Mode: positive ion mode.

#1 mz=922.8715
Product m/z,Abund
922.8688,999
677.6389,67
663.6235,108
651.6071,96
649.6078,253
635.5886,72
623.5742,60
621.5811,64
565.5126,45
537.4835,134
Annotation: The ion is best explained as C58H116NO6+. Elutes at 11.5 min.
Assigned peaks: 922.8688: C58H116NO6+ (precursor); 663.6235: C43H83O4+; 621.5811: C40H77O4+

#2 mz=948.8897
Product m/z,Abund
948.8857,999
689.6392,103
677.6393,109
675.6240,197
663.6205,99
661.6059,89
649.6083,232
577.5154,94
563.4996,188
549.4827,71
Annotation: Precursor ion composition C60H118NO6+; no structure assigned. Elutes at 11.5 min.
Assigned peaks: 948.8857: C60H118NO6+ (precursor); 689.6392: C45H85O4+; 677.6393: C44H85O4+; 675.6240: C44H83O4+; 649.6083: C42H81O4+; 577.5154: C37H69O4+; 563.4996: C36H67O4+

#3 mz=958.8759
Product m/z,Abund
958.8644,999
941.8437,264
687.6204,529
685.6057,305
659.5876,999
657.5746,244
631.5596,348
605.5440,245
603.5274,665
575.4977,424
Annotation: Level 4: C61H116NO6+. Elutes at 11.1 min.
Assigned peaks: 687.6204: C44H81NO4+•; 659.5876: C42H77NO4+•

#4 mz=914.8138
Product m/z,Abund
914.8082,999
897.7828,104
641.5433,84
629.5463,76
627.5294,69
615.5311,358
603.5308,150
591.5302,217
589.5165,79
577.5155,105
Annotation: Precursor ion composition C58H108NO6+; no structure assigned. Elutes at 10.6 min.
Assigned peaks: 914.8082: C58H108NO6+ (precursor); 629.5463: C41H73O4+; 615.5311: C40H71O4+; 603.5308: C39H71O4+; 591.5302: C38H71O4+; 589.5165: C38H69O4+; 577.5155: C37H69O4+

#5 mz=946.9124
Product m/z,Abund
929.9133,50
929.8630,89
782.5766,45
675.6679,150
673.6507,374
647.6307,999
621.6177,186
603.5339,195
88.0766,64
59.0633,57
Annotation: Best ion formula, uncertain: C61H120NO5+. Elutes at 11.9 min.
Assigned peaks: 675.6679: C45H87O3+; 673.6507: C45H85O3+; 647.6307: C43H83O3+; 621.6177: C41H81O3+

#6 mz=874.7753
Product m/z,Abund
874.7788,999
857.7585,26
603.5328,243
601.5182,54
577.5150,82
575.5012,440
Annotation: C55H104NO6+; most likely C55H100O6 as [M+NH4]+. No structure assigned. Confidence 0.99. Elutes at 14.3 min.
Assigned peaks: 874.7788: C55H104NO6+ (precursor); 857.7585: C55H101O6+ loss of NH3; 603.5328: C39H71O4+; 601.5182: C39H69O4+; 577.5150: C37H69O4+; 575.5012: C37H67O4+

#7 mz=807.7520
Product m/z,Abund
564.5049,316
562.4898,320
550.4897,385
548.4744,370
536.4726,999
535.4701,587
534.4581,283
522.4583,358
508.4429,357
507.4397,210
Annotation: No confident match or formula. Elutes at 10.1 min.

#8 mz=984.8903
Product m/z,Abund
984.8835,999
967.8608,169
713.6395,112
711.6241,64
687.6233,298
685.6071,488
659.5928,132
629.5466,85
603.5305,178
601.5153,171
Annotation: Level 4: C63H118NO6+. Elutes at 11.2 min.
Assigned peaks: 984.8835: C63H118NO6+ (precursor); 713.6395: C47H85O4+; 711.6241: C47H83O4+; 687.6233: C45H83O4+; 659.5928: C43H79O4+; 629.5466: C41H73O4+; 603.5305: C39H71O4+; 601.5153: C39H69O4+

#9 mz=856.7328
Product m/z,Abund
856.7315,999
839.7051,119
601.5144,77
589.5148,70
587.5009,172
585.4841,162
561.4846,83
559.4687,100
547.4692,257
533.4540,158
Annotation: Composition C54H98NO6+; not identified further. Confidence 0.99. Elutes at 10.1 min.
Assigned peaks: 856.7315: C54H98NO6+ (precursor); 601.5144: C39H69O4+; 589.5148: C38H69O4+; 587.5009: C38H67O4+; 585.4841: C38H65O4+; 561.4846: C36H65O4+; 559.4687: C36H63O4+; 547.4692: C35H63O4+; 533.4540: C34H61O4+

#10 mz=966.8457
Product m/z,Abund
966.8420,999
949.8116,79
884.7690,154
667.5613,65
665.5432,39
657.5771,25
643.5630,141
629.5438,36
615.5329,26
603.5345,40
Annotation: Composition C62H112NO6+; not identified further. Likely class: Glycerolipids. Confidence 0.97. Elutes at 10.8 min.
Assigned peaks: 966.8420: C62H112NO6+ (precursor); 884.7690: C56H102NO6+ loss of C6H10; 667.5613: C44H75O4+; 657.5771: C43H77O4+; 643.5630: C42H75O4+; 615.5329: C40H71O4+; 603.5345: C39H71O4+

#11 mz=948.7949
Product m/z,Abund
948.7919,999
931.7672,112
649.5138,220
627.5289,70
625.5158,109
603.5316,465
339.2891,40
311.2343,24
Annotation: Precursor ion composition C61H106NO6+; no structure assigned. Elutes at 10.4 min.
Assigned peaks: 948.7919: C61H106NO6+ (precursor); 625.5158: C41H69O4+; 603.5316: C39H71O4+; 339.2891: C21H39O3+

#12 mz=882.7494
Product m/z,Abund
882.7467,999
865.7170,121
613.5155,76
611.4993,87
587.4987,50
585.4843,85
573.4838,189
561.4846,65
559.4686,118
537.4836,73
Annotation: Formula only (level 4): ion C56H100NO6+; adduct uncertain. Elutes at 10.1 min.
Assigned peaks: 882.7467: C56H100NO6+ (precursor); 613.5155: C40H69O4+; 611.4993: C40H67O4+; 585.4843: C38H65O4+; 573.4838: C37H65O4+; 561.4846: C36H65O4+; 559.4686: C36H63O4+; 537.4836: C34H65O4+

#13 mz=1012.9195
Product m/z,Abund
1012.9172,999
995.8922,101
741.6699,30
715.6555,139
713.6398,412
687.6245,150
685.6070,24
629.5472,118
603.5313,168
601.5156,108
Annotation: Level 4: C65H122NO6+. Elutes at 11.4 min.
Assigned peaks: 1012.9172: C65H122NO6+ (precursor); 741.6699: C49H89O4+; 715.6555: C47H87O4+; 713.6398: C47H85O4+; 687.6245: C45H83O4+; 629.5472: C41H73O4+; 603.5313: C39H71O4+; 601.5156: C39H69O4+

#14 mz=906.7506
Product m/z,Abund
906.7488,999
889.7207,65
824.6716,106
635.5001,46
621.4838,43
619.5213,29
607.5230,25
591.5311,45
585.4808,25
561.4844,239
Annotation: Composition C58H100NO6+; not identified further. Likely class: Glycerolipids. Confidence 0.97. Elutes at 10.0 min.
Assigned peaks: 906.7488: C58H100NO6+ (precursor); 824.6716: C52H90NO6+ loss of C6H10; 635.5001: C42H67O4+; 621.4838: C41H65O4+; 619.5213: C38H69NO5+•; 591.5311: C38H71O4+; 561.4844: C36H65O4+

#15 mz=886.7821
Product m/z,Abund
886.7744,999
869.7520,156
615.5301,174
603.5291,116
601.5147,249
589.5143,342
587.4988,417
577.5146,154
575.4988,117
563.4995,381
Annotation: Precursor ion composition C56H104NO6+; no structure assigned. Elutes at 10.4 min.
Assigned peaks: 615.5301: C40H71O4+; 601.5147: C39H69O4+; 587.4988: C38H67O4+; 577.5146: C37H69O4+; 563.4995: C36H67O4+

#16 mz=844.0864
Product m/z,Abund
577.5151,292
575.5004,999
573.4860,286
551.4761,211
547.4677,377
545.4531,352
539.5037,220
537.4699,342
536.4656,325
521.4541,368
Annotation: Not annotated. Elutes at 10.2 min.

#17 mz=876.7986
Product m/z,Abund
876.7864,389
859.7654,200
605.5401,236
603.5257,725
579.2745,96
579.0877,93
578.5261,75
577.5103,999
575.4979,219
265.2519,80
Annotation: Composition C55H106NO6+; not identified further. Likely class: Glycerolipids. Confidence 0.99. Elutes at 10.6 min.
Assigned peaks: 605.5401: C38H71NO4+•; 603.5257: C38H69NO4+•; 577.5103: C36H67NO4+•; 265.2519: C18H33O+

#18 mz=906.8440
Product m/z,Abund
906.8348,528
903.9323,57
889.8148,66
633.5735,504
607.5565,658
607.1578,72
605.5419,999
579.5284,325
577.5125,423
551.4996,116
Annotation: Level 4: C57H112NO6+. Elutes at 11.0 min.
Assigned peaks: 633.5735: C40H75NO4+•; 605.5419: C38H71NO4+•; 551.4996: C35H67O4+

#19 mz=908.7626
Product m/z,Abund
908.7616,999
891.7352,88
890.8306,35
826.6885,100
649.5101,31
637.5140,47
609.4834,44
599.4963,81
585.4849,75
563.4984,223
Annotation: Formula only (level 4): ion C58H102NO6+; adduct uncertain. Elutes at 10.2 min.
Assigned peaks: 908.7616: C58H102NO6+ (precursor); 826.6885: C52H92NO6+ loss of C6H10; 649.5101: C42H67NO4+•; 609.4834: C40H65O4+; 585.4849: C38H65O4+

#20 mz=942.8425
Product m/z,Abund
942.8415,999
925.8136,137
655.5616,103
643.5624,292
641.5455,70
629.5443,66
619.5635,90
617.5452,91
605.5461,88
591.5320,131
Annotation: Composition C60H112NO6+; not identified further. Likely class: Glycerolipids. Confidence 0.98. Elutes at 10.8 min.
Assigned peaks: 942.8415: C60H112NO6+ (precursor); 655.5616: C43H75O4+; 643.5624: C42H75O4+; 641.5455: C42H73O4+; 619.5635: C40H75O4+; 605.5461: C39H73O4+; 591.5320: C38H71O4+

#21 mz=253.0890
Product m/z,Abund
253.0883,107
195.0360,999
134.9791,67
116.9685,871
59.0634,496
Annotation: Unknown. Elutes at 11.9 min.

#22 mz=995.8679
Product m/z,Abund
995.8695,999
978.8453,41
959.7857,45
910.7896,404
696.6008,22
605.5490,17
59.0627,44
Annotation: Composition C63H115N2O6+; not identified further. Another ion of the same compound would help confirm this. Confidence 0.91. Elutes at 10.8 min.
Assigned peaks: 995.8695: C63H115N2O6+ (precursor); 978.8453: C63H112NO6+ loss of NH3; 910.7896: C58H104NO6+ loss of C5H11N

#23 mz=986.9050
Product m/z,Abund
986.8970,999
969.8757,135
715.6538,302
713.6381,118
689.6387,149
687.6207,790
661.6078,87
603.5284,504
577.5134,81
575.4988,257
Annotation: Precursor ion composition C63H120NO6+; no structure assigned. Elutes at 11.4 min.
Assigned peaks: 687.6207: C44H81NO4+•

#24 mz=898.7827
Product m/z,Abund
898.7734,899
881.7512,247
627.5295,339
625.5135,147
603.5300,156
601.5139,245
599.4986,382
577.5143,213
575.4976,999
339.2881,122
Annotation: Formula only (level 4): ion C57H104NO6+; adduct uncertain. Elutes at 10.4 min.
Assigned peaks: 339.2881: C21H39O3+

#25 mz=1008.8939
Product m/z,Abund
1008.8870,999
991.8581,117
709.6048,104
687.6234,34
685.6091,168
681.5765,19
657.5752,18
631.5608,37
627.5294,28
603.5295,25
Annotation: Composition C65H118NO6+; not identified further. Likely class: Glycerolipids. Confidence 0.96. Elutes at 11.1 min.
Assigned peaks: 1008.8870: C65H118NO6+ (precursor); 709.6048: C46H79NO4+•; 687.6234: C45H83O4+; 685.6091: C45H81O4+; 681.5765: C45H77O4+

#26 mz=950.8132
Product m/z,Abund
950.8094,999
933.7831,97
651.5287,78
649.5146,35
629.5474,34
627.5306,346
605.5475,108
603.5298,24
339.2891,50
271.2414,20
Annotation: Composition C61H108NO6+; not identified further. Likely class: Glycerolipids. Confidence 1.00. Elutes at 10.6 min.
Assigned peaks: 950.8094: C61H108NO6+ (precursor); 649.5146: C43H69O4+; 629.5474: C41H73O4+; 627.5306: C41H71O4+; 605.5475: C39H73O4+; 339.2891: C21H39O3+; 271.2414: C20H31+

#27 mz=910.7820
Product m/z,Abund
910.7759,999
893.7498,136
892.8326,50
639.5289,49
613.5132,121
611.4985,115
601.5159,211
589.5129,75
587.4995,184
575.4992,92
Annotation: Level 4: C58H104NO6+. Elutes at 10.3 min.
Assigned peaks: 910.7759: C58H104NO6+ (precursor); 601.5159: C39H69O4+; 587.4995: C38H67O4+; 575.4992: C37H67O4+

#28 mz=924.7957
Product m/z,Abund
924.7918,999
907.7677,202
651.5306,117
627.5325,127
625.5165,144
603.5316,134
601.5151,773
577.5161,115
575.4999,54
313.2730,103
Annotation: The ion is best explained as C59H106NO6+. Elutes at 10.5 min.
Assigned peaks: 924.7918: C59H106NO6+ (precursor); 651.5306: C43H71O4+; 627.5325: C41H71O4+; 625.5165: C41H69O4+; 603.5316: C39H71O4+; 601.5151: C39H69O4+; 577.5161: C37H69O4+; 575.4999: C37H67O4+; 313.2730: C19H37O3+

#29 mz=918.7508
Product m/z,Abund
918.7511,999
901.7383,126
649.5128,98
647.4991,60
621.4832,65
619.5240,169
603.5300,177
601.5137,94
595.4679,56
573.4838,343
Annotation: Level 3: TG 56:9 | C59H96O6 | [M+NH4]+. Elutes at 10.0 min.
Assigned peaks: 918.7511: C59H100NO6+ (precursor); 647.4991: C43H67O4+; 621.4832: C41H65O4+; 603.5300: C39H71O4+; 595.4679: C39H63O4+; 573.4838: C37H65O4+

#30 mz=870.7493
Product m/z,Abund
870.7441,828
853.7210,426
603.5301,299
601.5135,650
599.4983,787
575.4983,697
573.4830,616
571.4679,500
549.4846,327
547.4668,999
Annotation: Level 4: C55H100NO6+. Elutes at 10.1 min.
Assigned peaks: 870.7441: C55H100NO6+ (precursor); 603.5301: C39H71O4+; 571.4679: C37H63O4+; 549.4846: C35H65O4+

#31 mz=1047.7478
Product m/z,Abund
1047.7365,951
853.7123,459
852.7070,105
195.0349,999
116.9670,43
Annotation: Unassigned. Elutes at 10.2 min.

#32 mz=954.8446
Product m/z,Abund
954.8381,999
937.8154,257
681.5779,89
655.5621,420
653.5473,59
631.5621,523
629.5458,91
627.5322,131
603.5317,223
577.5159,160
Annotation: Lipid: TG 58:5 (C61H108O6, [M+NH4]+). Sum composition; the individual chains are not resolved. Elutes at 10.8 min.
Assigned peaks: 954.8381: C61H112NO6+ (precursor); 937.8154: C61H109O6+ loss of NH3; 681.5779: C45H77O4+; 655.5621: C43H75O4+; 653.5473: C43H73O4+; 631.5621: C41H75O4+; 629.5458: C41H73O4+; 627.5322: C41H71O4+; 603.5317: C39H71O4+; 577.5159: C37H69O4+

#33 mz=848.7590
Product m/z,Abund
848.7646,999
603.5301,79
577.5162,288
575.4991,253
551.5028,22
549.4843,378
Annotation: Best ion formula, uncertain: C53H102NO6+. Elutes at 15.2 min.
Assigned peaks: 848.7646: C53H102NO6+ (precursor); 603.5301: C39H71O4+; 577.5162: C37H69O4+; 575.4991: C37H67O4+; 551.5028: C35H67O4+; 549.4843: C35H65O4+

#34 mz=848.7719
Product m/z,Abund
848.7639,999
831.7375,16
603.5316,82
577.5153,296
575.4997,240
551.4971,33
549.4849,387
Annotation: Best ion formula, uncertain: C53H102NO6+. Elutes at 13.6 min.
Assigned peaks: 848.7639: C53H102NO6+ (precursor); 831.7375: C53H99O6+ loss of NH3; 603.5316: C39H71O4+; 577.5153: C37H69O4+; 575.4997: C37H67O4+; 549.4849: C35H65O4+

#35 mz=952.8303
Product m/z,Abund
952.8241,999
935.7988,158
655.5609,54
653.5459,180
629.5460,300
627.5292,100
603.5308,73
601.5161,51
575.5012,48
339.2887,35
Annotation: Formula only (level 4): ion C61H110NO6+; adduct uncertain. Elutes at 10.6 min.
Assigned peaks: 952.8241: C61H110NO6+ (precursor); 655.5609: C43H75O4+; 653.5459: C43H73O4+; 629.5460: C41H73O4+; 603.5308: C39H71O4+; 601.5161: C39H69O4+; 575.5012: C37H67O4+; 339.2887: C21H39O3+

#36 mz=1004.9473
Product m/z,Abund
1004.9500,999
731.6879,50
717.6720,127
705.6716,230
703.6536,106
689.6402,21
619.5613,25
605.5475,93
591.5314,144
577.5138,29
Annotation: Best ion formula, uncertain: C64H126NO6+. Elutes at 12.1 min.
Assigned peaks: 1004.9500: C64H126NO6+ (precursor); 731.6879: C48H91O4+; 717.6720: C47H89O4+; 705.6716: C46H89O4+; 689.6402: C45H85O4+; 619.5613: C40H75O4+; 605.5475: C39H73O4+; 591.5314: C38H71O4+

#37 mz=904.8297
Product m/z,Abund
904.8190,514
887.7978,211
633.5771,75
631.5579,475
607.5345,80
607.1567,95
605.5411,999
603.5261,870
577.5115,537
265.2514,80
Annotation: Composition C57H110NO6+; not identified further. Likely class: Glycerolipids. Confidence 1.00. Elutes at 10.8 min.
Assigned peaks: 633.5771: C41H77O4+; 631.5579: C40H73NO4+•; 605.5411: C38H71NO4+•; 603.5261: C38H69NO4+•; 265.2514: C18H33O+

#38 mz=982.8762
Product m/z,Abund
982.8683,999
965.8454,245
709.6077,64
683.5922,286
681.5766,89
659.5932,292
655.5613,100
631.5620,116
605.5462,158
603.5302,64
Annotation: Level 4: C63H116NO6+. Elutes at 11.0 min.
Assigned peaks: 982.8683: C63H116NO6+ (precursor); 709.6077: C47H81O4+; 683.5922: C45H79O4+; 681.5766: C45H77O4+; 659.5932: C43H79O4+; 655.5613: C43H75O4+; 631.5620: C41H75O4+; 605.5462: C39H73O4+; 603.5302: C39H71O4+

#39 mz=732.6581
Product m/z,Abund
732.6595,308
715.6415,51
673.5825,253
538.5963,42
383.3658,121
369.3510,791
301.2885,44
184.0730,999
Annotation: The ion is best explained as C50H86NO2+. Elutes at 11.0 min.
Assigned peaks: 732.6595: C50H86NO2+ (precursor); 715.6415: C50H83O2+ loss of NH3; 383.3658: C28H47+; 369.3510: C27H45+; 301.2885: C22H37+

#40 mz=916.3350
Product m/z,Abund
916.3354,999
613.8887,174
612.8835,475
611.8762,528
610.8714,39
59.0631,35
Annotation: No annotation. Elutes at 10.5 min.

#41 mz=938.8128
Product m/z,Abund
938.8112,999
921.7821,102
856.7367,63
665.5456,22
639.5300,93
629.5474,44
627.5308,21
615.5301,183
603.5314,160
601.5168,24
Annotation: Composition C60H108NO6+; not identified further. Likely class: Glycerolipids. Confidence 0.99. Elutes at 10.6 min.
Assigned peaks: 938.8112: C60H108NO6+ (precursor); 856.7367: C54H98NO6+ loss of C6H10; 665.5456: C44H73O4+; 639.5300: C42H71O4+; 629.5474: C41H73O4+; 627.5308: C41H71O4+; 615.5301: C40H71O4+; 603.5314: C39H71O4+; 601.5168: C39H69O4+

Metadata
Organism or sample type: Homo sapiens
Sample metadata: method: positive mode QTOF; material: cultured liver cells; strain: Huh-7
Dataset: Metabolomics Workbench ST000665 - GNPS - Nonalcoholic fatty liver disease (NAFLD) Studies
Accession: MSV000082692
